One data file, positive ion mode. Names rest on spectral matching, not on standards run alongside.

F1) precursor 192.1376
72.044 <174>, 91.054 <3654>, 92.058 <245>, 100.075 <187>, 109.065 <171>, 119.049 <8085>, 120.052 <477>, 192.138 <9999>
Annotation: Neutral formula C12H17NO ([M+H]+); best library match DEET, SMILES CCN(CC)C(=O)c1cccc(C)c1. (Benzene and substituted derivatives). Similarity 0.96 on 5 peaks. Retention time: 7.1 min.
Annotated peaks: 72.044 C3H6NO+; 91.054 C7H7+ (piece *c1cccc(C)c1); 100.075 C5H10NO+ (piece *C(=O)N(CC)CC); 109.065 C7H9O+ (C5H9N lost); 119.049 C8H7O+ (piece *C(=O)c1cccc(C)c1); 192.138 C12H18NO+ (precursor)

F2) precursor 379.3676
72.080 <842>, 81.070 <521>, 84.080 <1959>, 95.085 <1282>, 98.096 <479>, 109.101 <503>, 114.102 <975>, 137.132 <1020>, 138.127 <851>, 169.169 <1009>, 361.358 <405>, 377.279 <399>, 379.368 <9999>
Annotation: Ion formula C24H47N2O+; adduct and structure open. Retention time: 7.1 min.
Annotated peaks: 72.080 C4H10N+; 81.070 C6H9+; 84.080 C5H10N+; 95.085 C7H11+; 98.096 C6H12N+; 109.101 C8H13+; 138.127 C9H16N+; 169.169 C10H21N2+; 361.358 C24H45N2+ (H2O lost); 379.368 C24H47N2O+ (precursor)

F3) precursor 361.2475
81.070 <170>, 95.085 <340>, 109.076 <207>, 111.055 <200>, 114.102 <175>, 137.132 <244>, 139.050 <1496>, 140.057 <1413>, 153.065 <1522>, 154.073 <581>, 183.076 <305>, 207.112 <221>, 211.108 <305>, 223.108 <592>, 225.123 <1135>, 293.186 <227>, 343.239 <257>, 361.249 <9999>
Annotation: Ion C21H33N2O3+, likely [M+H]+ of C21H32N2O3; structure open. Retention time: 7.4 min.
Annotated peaks: 81.070 C6H9+; 95.085 C7H11+; 109.076 C6H9N2+; 111.055 C5H7N2O+; 139.050 C6H7N2O2+; 153.065 C7H9N2O2+; 183.076 C8H11N2O3+; 207.112 C11H15N2O2+; 211.108 C10H15N2O3+; 223.108 C11H15N2O3+; 225.123 C11H17N2O3+; 293.186 C16H25N2O3+ (C5H8 lost); 343.239 C21H31N2O2+ (H2O lost); 361.249 C21H33N2O3+ (precursor)

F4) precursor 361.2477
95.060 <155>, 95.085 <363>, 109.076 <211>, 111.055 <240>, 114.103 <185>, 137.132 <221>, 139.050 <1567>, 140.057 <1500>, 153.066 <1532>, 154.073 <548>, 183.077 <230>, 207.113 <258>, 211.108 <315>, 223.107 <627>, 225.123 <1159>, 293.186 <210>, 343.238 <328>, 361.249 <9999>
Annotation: Ion C21H33N2O3+, likely [M+H]+ of C21H32N2O3; structure open. Retention time: 7.4 min.
Annotated peaks: 95.060 C5H7N2+; 95.085 C7H11+; 109.076 C6H9N2+; 111.055 C5H7N2O+; 139.050 C6H7N2O2+; 153.066 C7H9N2O2+; 183.077 C8H11N2O3+; 207.113 C11H15N2O2+; 211.108 C10H15N2O3+; 223.107 C11H15N2O3+; 225.123 C11H17N2O3+; 293.186 C16H25N2O3+ (C5H8 lost); 343.238 C21H31N2O2+ (H2O lost); 361.249 C21H33N2O3+ (precursor)

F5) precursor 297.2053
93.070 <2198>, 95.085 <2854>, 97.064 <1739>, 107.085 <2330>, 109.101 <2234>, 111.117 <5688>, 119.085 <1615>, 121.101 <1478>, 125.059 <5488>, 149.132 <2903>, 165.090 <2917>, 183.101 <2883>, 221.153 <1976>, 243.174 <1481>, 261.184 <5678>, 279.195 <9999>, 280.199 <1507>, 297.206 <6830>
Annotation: Ion formula C17H29O4+; adduct and structure open. Retention time: 7.4 min.
Annotated peaks: 93.070 C7H9+; 95.085 C7H11+; 97.064 C6H9O+; 107.085 C8H11+; 109.101 C8H13+; 111.117 C8H15+; 119.085 C9H11+; 125.059 C7H9O2+; 149.132 C11H17+; 165.090 C10H13O2+; 183.101 C10H15O3+; 221.153 C14H21O2+ (C3H8O2 lost); 243.174 C17H23O+ (3 H2O lost); 261.184 C17H25O2+ (2 H2O lost); 279.195 C17H27O3+ (H2O lost); 297.206 C17H29O4+ (precursor)

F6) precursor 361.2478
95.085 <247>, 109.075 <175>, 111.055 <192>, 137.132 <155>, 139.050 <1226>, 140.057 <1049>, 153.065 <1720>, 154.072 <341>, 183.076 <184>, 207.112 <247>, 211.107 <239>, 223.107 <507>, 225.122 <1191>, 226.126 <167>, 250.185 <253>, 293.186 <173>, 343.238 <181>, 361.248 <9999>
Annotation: Ion C21H33N2O3+, likely [M+H]+ of C21H32N2O3; structure open. Retention time: 7.4 min.
Annotated peaks: 95.085 C7H11+; 109.075 C6H9N2+; 111.055 C5H7N2O+; 139.050 C6H7N2O2+; 153.065 C7H9N2O2+; 183.076 C8H11N2O3+; 207.112 C11H15N2O2+; 211.107 C10H15N2O3+; 223.107 C11H15N2O3+; 225.122 C11H17N2O3+; 293.186 C16H25N2O3+ (C5H8 lost); 343.238 C21H31N2O2+ (H2O lost); 361.248 C21H33N2O3+ (precursor)

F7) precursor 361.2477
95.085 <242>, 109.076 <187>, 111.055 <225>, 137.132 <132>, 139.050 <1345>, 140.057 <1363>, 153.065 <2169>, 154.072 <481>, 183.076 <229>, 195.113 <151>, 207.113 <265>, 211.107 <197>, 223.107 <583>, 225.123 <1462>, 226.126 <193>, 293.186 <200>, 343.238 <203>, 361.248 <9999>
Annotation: Ion C21H33N2O3+, likely [M+H]+ of C21H32N2O3; structure open. Retention time: 7.5 min.
Annotated peaks: 95.085 C7H11+; 109.076 C6H9N2+; 111.055 C5H7N2O+; 139.050 C6H7N2O2+; 153.065 C7H9N2O2+; 183.076 C8H11N2O3+; 195.113 C10H15N2O2+; 207.113 C11H15N2O2+; 211.107 C10H15N2O3+; 223.107 C11H15N2O3+; 225.123 C11H17N2O3+; 293.186 C16H25N2O3+ (C5H8 lost); 343.238 C21H31N2O2+ (H2O lost); 361.248 C21H33N2O3+ (precursor)

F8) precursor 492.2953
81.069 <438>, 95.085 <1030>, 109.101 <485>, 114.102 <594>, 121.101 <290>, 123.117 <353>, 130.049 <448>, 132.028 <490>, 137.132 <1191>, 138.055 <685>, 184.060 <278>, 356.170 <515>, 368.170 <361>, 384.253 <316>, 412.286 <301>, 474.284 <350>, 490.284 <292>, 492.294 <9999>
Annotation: Ion formula C27H42NO7+; adduct and structure open. Retention time: 7.5 min.
Annotated peaks: 81.069 C6H9+; 95.085 C7H11+; 109.101 C8H13+; 130.049 C5H8NO3+; 132.028 C4H6NO4+; 138.055 C7H8NO2+; 184.060 C8H10NO4+; 356.170 C17H26NO7+; 368.170 C18H26NO7+; 384.253 C24H34NO3+; 412.286 C26H38NO3+ (CH4O4 lost); 474.284 C27H40NO6+ (H2O lost); 492.294 C27H42NO7+ (precursor)

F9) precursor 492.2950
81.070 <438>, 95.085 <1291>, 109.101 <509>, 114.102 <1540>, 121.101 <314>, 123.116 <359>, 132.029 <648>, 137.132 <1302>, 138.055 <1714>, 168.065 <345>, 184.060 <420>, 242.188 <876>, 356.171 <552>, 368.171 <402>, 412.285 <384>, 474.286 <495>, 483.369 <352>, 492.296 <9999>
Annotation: Ion formula C27H42NO7+; adduct and structure open. Retention time: 7.6 min.
Annotated peaks: 81.070 C6H9+; 95.085 C7H11+; 109.101 C8H13+; 132.029 C4H6NO4+; 138.055 C7H8NO2+; 168.065 C8H10NO3+; 184.060 C8H10NO4+; 356.171 C17H26NO7+; 368.171 C18H26NO7+; 412.285 C26H38NO3+ (CH4O4 lost); 474.286 C27H40NO6+ (H2O lost); 492.296 C27H42NO7+ (precursor)

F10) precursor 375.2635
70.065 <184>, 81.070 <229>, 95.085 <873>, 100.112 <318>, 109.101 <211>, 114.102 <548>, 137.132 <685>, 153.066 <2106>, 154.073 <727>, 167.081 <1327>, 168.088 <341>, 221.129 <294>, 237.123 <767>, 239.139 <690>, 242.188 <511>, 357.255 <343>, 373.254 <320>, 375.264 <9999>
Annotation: Best ion formula, uncertain: C22H35N2O3+. Retention time: 7.6 min.
Annotated peaks: 70.065 C4H8N+; 81.070 C6H9+; 95.085 C7H11+; 100.112 C6H14N+; 109.101 C8H13+; 153.066 C7H9N2O2+; 167.081 C8H11N2O2+; 221.129 C12H17N2O2+; 237.123 C12H17N2O3+; 239.139 C12H19N2O3+; 357.255 C22H33N2O2+ (H2O lost); 375.264 C22H35N2O3+ (precursor)

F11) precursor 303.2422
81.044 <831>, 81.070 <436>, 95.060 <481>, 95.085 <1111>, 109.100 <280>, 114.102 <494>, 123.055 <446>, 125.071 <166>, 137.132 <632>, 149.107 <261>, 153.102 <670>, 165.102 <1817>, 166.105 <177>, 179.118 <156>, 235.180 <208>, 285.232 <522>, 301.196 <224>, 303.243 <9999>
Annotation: Ion C19H31N2O+, likely [M+H]+ of C19H30N2O; structure open. Likely class: Prenol lipids. Retention time: 7.6 min.
Annotated peaks: 81.044 C4H5N2+; 81.070 C6H9+; 95.060 C5H7N2+; 95.085 C7H11+; 109.100 C8H13+; 123.055 C6H7N2O+; 125.071 C6H9N2O+; 149.107 C9H13N2+; 153.102 C8H13N2O+; 165.102 C9H13N2O+; 179.118 C10H15N2O+; 235.180 C14H23N2O+ (C5H8 lost); 285.232 C19H29N2+ (H2O lost); 303.243 C19H31N2O+ (precursor)

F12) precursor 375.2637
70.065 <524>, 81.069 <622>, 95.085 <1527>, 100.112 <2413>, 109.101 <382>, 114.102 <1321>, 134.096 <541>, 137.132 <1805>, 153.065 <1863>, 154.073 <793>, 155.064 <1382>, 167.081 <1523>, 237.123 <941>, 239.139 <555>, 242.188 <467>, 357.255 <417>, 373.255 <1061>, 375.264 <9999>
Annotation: Best ion formula, uncertain: C22H35N2O3+. Retention time: 7.7 min.
Annotated peaks: 70.065 C4H8N+; 81.069 C6H9+; 95.085 C7H11+; 100.112 C6H14N+; 109.101 C8H13+; 134.096 C9H12N+; 153.065 C7H9N2O2+; 167.081 C8H11N2O2+; 237.123 C12H17N2O3+; 239.139 C12H19N2O3+; 357.255 C22H33N2O2+ (H2O lost); 375.264 C22H35N2O3+ (precursor)

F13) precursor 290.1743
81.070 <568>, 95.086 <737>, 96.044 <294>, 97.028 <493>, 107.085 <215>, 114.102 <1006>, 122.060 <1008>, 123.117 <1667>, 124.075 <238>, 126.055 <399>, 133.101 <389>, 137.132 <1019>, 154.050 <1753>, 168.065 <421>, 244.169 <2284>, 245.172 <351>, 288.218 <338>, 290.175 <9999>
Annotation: Ion formula C17H24NO3+; adduct and structure open. Retention time: 7.7 min.
Annotated peaks: 81.070 C6H9+; 95.086 C7H11+; 96.044 C5H6NO+; 97.028 C5H5O2+; 107.085 C8H11+; 122.060 C7H8NO+; 124.075 C7H10NO+; 126.055 C6H8NO2+; 133.101 C10H13+; 154.050 C7H8NO3+; 168.065 C8H10NO3+; 244.169 C16H22NO+ (CH2O2 lost); 290.175 C17H24NO3+ (precursor)

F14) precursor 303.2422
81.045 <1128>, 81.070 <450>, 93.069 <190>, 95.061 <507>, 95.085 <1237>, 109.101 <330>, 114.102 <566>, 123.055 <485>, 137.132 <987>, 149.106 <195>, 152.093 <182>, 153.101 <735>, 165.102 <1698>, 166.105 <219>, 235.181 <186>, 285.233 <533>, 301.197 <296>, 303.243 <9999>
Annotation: Ion C19H31N2O+, likely [M+H]+ of C19H30N2O; structure open. Likely class: Prenol lipids. Retention time: 7.7 min.
Annotated peaks: 81.045 C4H5N2+; 81.070 C6H9+; 93.069 C7H9+; 95.061 C5H7N2+; 95.085 C7H11+; 109.101 C8H13+; 123.055 C6H7N2O+; 149.106 C9H13N2+; 153.101 C8H13N2O+; 165.102 C9H13N2O+; 235.181 C14H23N2O+ (C5H8 lost); 285.233 C19H29N2+ (H2O lost); 303.243 C19H31N2O+ (precursor)

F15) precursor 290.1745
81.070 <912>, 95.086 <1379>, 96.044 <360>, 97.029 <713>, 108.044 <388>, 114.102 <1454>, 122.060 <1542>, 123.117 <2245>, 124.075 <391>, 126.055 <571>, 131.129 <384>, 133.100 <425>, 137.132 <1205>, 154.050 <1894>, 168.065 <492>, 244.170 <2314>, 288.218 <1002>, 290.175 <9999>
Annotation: Ion formula C17H24NO3+; adduct and structure open. Retention time: 7.7 min.
Annotated peaks: 81.070 C6H9+; 95.086 C7H11+; 96.044 C5H6NO+; 97.029 C5H5O2+; 108.044 C6H6NO+; 122.060 C7H8NO+; 124.075 C7H10NO+; 126.055 C6H8NO2+; 133.100 C10H13+; 154.050 C7H8NO3+; 168.065 C8H10NO3+; 244.170 C16H22NO+ (CH2O2 lost); 290.175 C17H24NO3+ (precursor)

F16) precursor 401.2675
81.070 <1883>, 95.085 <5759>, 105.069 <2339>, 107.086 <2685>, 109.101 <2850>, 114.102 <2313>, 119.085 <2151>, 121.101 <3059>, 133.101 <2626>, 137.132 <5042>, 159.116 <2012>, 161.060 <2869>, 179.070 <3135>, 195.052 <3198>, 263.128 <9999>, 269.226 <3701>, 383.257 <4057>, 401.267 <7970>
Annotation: Ion formula C25H37O4+; adduct and structure open. Likely class: Prenol lipids. Retention time: 7.7 min.
Annotated peaks: 81.070 C6H9+; 95.085 C7H11+; 105.069 C8H9+; 107.086 C8H11+; 109.101 C8H13+; 119.085 C9H11+; 133.101 C10H13+; 159.116 C12H15+; 161.060 C10H9O2+; 179.070 C10H11O3+; 263.128 C15H19O4+; 269.226 C20H29+; 383.257 C25H35O3+ (H2O lost); 401.267 C25H37O4+ (precursor)

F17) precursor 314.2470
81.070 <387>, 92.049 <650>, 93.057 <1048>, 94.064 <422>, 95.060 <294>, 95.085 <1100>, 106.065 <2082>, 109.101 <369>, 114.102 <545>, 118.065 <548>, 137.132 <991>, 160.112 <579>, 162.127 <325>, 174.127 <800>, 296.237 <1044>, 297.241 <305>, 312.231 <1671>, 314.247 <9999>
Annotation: Ion formula C21H32NO+; adduct and structure open. Retention time: 7.8 min.
Annotated peaks: 81.070 C6H9+; 92.049 C6H6N+; 94.064 C6H8N+; 95.085 C7H11+; 106.065 C7H8N+; 109.101 C8H13+; 118.065 C8H8N+; 160.112 C11H14N+; 162.127 C11H16N+; 174.127 C12H16N+; 296.237 C21H30N+ (H2O lost); 314.247 C21H32NO+ (precursor)

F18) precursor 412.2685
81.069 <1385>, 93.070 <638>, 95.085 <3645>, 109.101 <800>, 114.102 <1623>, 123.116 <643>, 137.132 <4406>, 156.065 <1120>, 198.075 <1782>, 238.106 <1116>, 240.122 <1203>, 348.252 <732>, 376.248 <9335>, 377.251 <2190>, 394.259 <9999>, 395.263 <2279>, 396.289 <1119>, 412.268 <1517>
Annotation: Ion C22H38NO6+, likely [M+H]+ of C22H37NO6; structure open. Retention time: 7.8 min.
Annotated peaks: 81.069 C6H9+; 93.070 C7H9+; 95.085 C7H11+; 109.101 C8H13+; 156.065 C7H10NO3+; 198.075 C9H12NO4+; 238.106 C12H16NO4+; 240.122 C12H18NO4+; 348.252 C21H34NO3+ (CH2O2 + H2O lost); 376.248 C22H34NO4+ (2 H2O lost); 394.259 C22H36NO5+ (H2O lost); 412.268 C22H38NO6+ (precursor)

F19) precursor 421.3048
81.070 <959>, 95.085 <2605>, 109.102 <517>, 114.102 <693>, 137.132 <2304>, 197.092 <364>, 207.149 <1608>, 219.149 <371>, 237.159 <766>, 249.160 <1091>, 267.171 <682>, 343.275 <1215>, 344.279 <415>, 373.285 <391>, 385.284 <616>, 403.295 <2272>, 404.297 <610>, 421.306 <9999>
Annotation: Ion C24H41N2O4+, likely [M+H]+ of C24H40N2O4; structure open. Retention time: 7.8 min.
Annotated peaks: 81.070 C6H9+; 95.085 C7H11+; 109.102 C8H13+; 197.092 C9H13N2O3+; 207.149 C12H19N2O+; 219.149 C13H19N2O+; 237.159 C13H21N2O2+; 249.160 C14H21N2O2+; 267.171 C14H23N2O3+; 343.275 C22H35N2O+ (C2H6O3 lost); 373.285 C23H37N2O2+ (CH4O2 lost); 385.284 C24H37N2O2+ (2 H2O lost); 403.295 C24H39N2O3+ (H2O lost); 421.306 C24H41N2O4+ (precursor)

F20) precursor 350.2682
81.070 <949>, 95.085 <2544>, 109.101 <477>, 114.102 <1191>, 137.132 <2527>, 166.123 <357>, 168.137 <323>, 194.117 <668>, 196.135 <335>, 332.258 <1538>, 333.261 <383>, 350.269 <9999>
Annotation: Ion C21H36NO3+, likely [M+H]+ of C21H35NO3; structure open. Retention time: 7.9 min.
Annotated peaks: 81.070 C6H9+; 95.085 C7H11+; 109.101 C8H13+; 166.123 C10H16NO+; 194.117 C11H16NO2+; 196.135 C11H18NO2+; 332.258 C21H34NO2+ (H2O lost); 350.269 C21H36NO3+ (precursor)

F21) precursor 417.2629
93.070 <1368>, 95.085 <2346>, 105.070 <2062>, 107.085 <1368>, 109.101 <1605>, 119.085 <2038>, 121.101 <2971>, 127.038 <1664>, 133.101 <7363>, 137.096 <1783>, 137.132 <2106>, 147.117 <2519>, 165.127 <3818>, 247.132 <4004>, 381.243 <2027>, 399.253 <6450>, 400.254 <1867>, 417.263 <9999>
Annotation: Ion formula C25H37O5+; adduct and structure open. Retention time: 7.9 min.
Annotated peaks: 93.070 C7H9+; 95.085 C7H11+; 105.070 C8H9+; 107.085 C8H11+; 109.101 C8H13+; 119.085 C9H11+; 127.038 C6H7O3+; 133.101 C10H13+; 137.096 C9H13O+; 147.117 C11H15+; 165.127 C11H17O+; 247.132 C15H19O3+; 381.243 C25H33O3+ (2 H2O lost); 399.253 C25H35O4+ (H2O lost)

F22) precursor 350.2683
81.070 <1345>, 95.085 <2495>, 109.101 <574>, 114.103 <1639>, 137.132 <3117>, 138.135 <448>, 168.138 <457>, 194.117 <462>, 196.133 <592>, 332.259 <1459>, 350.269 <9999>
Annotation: Ion C21H36NO3+, likely [M+H]+ of C21H35NO3; structure open. Retention time: 7.9 min.
Annotated peaks: 81.070 C6H9+; 95.085 C7H11+; 109.101 C8H13+; 168.138 C10H18NO+; 194.117 C11H16NO2+; 196.133 C11H18NO2+; 332.259 C21H34NO2+ (H2O lost); 350.269 C21H36NO3+ (precursor)

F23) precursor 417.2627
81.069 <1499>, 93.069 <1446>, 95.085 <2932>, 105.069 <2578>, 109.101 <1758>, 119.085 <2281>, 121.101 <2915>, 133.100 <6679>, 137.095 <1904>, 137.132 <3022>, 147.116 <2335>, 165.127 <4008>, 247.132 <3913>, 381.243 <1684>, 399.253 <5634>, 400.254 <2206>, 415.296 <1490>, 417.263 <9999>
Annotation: Ion formula C25H37O5+; adduct and structure open. Retention time: 7.9 min.
Annotated peaks: 81.069 C6H9+; 93.069 C7H9+; 95.085 C7H11+; 105.069 C8H9+; 109.101 C8H13+; 119.085 C9H11+; 133.100 C10H13+; 137.095 C9H13O+; 147.116 C11H15+; 165.127 C11H17O+; 247.132 C15H19O3+; 381.243 C25H33O3+ (2 H2O lost); 399.253 C25H35O4+ (H2O lost); 417.263 C25H37O5+ (precursor)

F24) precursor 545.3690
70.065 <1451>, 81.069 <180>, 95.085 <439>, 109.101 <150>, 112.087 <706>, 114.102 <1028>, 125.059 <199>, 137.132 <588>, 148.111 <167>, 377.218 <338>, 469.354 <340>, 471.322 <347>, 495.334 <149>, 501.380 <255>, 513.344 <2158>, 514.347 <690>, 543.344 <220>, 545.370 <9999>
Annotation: Ion C30H49N4O5+, likely [M+H]+ of C30H48N4O5; structure open. Retention time: 8.0 min.
Annotated peaks: 70.065 C4H8N+; 81.069 C6H9+; 95.085 C7H11+; 109.101 C8H13+; 112.087 C5H10N3+; 114.102 C5H12N3+; 125.059 C7H9O2+; 148.111 C10H14N+; 377.218 C19H29N4O4+; 469.354 C28H45N4O2+ (C2H4O3 lost); 471.322 C28H43N2O4+ (C2H6N2O lost); 495.334 C29H43N4O3+ (CH6O2 lost); 501.380 C29H49N4O3+ (CO2 lost); 513.344 C29H45N4O4+ (CH4O lost); 545.370 C30H49N4O5+ (precursor)

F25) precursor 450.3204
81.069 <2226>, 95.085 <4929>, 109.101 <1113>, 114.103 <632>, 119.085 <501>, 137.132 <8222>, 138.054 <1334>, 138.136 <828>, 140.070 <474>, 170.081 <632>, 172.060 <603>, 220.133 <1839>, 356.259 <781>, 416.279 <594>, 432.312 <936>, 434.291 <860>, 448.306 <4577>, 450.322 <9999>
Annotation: Ion formula C26H44NO5+; adduct and structure open. Retention time: 8.0 min.
Annotated peaks: 81.069 C6H9+; 95.085 C7H11+; 109.101 C8H13+; 119.085 C9H11+; 138.054 C7H8NO2+; 140.070 C7H10NO2+; 170.081 C8H12NO3+; 172.060 C7H10NO4+; 220.133 C13H18NO2+; 356.259 C23H34NO2+ (C3H10O3 lost); 416.279 C25H38NO4+ (CH6O lost); 432.312 C26H42NO4+ (H2O lost); 434.291 C25H40NO5+ (CH4 lost); 450.322 C26H44NO5+ (precursor)

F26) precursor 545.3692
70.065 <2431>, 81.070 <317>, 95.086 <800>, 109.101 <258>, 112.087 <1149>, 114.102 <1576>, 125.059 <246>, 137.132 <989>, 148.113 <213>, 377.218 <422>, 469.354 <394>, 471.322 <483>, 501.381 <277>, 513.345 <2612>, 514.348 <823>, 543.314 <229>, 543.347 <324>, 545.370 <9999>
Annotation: Ion C30H49N4O5+, likely [M+H]+ of C30H48N4O5; structure open. Retention time: 8.0 min.
Annotated peaks: 70.065 C4H8N+; 81.070 C6H9+; 95.086 C7H11+; 109.101 C8H13+; 112.087 C5H10N3+; 114.102 C5H12N3+; 125.059 C7H9O2+; 148.113 C10H14N+; 377.218 C19H29N4O4+; 469.354 C28H45N4O2+ (C2H4O3 lost); 471.322 C28H43N2O4+ (C2H6N2O lost); 501.381 C29H49N4O3+ (CO2 lost); 513.345 C29H45N4O4+ (CH4O lost); 545.370 C30H49N4O5+ (precursor)

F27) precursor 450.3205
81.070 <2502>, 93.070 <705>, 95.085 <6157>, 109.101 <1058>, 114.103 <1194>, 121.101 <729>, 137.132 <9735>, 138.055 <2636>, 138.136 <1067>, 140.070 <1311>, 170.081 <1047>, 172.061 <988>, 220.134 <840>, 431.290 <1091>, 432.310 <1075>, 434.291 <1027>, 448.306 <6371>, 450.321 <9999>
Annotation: Ion formula C26H44NO5+; adduct and structure open. Retention time: 8.1 min.
Annotated peaks: 81.070 C6H9+; 93.070 C7H9+; 95.085 C7H11+; 109.101 C8H13+; 138.055 C7H8NO2+; 140.070 C7H10NO2+; 170.081 C8H12NO3+; 172.061 C7H10NO4+; 220.134 C13H18NO2+; 432.310 C26H42NO4+ (H2O lost); 434.291 C25H40NO5+ (CH4 lost); 450.321 C26H44NO5+ (precursor)

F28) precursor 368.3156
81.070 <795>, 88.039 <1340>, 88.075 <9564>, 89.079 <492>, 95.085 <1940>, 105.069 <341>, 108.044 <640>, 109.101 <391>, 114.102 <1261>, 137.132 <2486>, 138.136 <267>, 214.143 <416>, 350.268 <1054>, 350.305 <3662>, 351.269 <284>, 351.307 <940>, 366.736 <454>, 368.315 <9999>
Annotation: Ion C22H42NO3+, likely [M+H]+ of C22H41NO3; structure open. Retention time: 8.2 min.
Annotated peaks: 81.070 C6H9+; 88.039 C3H6NO2+; 88.075 C4H10NO+; 95.085 C7H11+; 108.044 C6H6NO+; 109.101 C8H13+; 214.143 C11H20NO3+; 350.305 C22H40NO2+ (H2O lost); 368.315 C22H42NO3+ (precursor)

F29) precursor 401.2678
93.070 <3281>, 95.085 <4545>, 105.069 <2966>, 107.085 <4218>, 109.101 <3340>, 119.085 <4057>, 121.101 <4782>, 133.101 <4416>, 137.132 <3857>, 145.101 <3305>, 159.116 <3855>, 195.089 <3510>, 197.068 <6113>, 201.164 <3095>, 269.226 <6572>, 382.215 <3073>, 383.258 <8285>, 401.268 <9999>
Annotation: Ion formula C25H37O4+; adduct and structure open. Retention time: 8.3 min.
Ranked candidates for C25H36O4 [M+H]+: COC(=O)CCC(=O)OCC=C(C)C=CC=C(C)C=CC1=C(C)CCCC1(C)C 0.06; CC(C=CC1=C(C)CCCC1(C)C)=CC=CC(C)=CCOC(=O)CCCC(=O)O 0.05; CC(=O)OC(C)C(=O)OCC=C(C)C=CC=C(C)C=CC1=C(C)CCCC1(C)C 0.05; other 0.84
Annotated peaks: 93.070 C7H9+; 95.085 C7H11+; 105.069 C8H9+; 107.085 C8H11+; 109.101 C8H13+; 119.085 C9H11+; 133.101 C10H13+; 145.101 C11H13+; 159.116 C12H15+; 201.164 C15H21+; 269.226 C20H29+; 383.258 C25H35O3+ (H2O lost); 401.268 C25H37O4+ (precursor)

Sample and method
Organism: Dictyonella (sponge)
Method: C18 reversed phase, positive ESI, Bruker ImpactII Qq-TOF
Material: frozen sponge tissue
Setting: Solomon Islands
Extract: dichloromethane-methanol (1:1)
Dataset: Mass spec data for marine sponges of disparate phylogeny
